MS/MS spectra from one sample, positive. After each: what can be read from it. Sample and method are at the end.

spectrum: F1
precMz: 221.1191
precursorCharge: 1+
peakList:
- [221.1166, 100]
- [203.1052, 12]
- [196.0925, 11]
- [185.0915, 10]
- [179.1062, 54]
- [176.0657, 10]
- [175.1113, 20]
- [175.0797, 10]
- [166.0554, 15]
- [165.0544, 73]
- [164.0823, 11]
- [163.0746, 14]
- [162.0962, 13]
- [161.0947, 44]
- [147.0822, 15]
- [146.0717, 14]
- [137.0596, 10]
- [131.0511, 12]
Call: Ion formula C13H17O3+; adduct and structure open. (p = 0.93). Observed at 5.7 min.
Assigned peaks: 137.0596: C8H9O2+ loss of C5H8O; 147.0822: C10H11O+ loss of C3H6O2; 161.0947: C11H13O+ loss of C2H4O2; 163.0746: C10H11O2+ loss of C3H6O; 165.0544: C9H9O3+ loss of C4H8; 175.1113: C12H15O+ loss of CH2O2; 179.1062: C11H15O2+ loss of C2H2O; 203.1052: C13H15O2+ loss of H2O; 221.1166: precursor

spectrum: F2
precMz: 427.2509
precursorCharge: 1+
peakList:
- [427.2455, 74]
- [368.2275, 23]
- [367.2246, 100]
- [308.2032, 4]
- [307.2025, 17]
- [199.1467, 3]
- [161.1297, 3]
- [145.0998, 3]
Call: Likely formula C24H36O5 ([M+Na]+, ion C24H36NaO5+). (p = 0.94). Observed at 6.1 min.
Assigned peaks: 367.2246: C22H32NaO3+ loss of C2H4O2; 427.2455: precursor

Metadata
Source: Cyanobacteria
Instrument: maXis
Study design: A library of chromatographic fractions from cyanobacteria collections was profiled by LC-MS/MS for molecular networking and natural product discovery. Runs are plate-well fractions plus DMSO and solvent blanks; no treatment comparison is designed.
Preparation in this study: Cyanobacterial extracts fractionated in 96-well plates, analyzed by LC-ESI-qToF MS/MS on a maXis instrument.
Sample: method: LC-ESI-qToF MS/MS, maXis
Study: Cyanobacteria
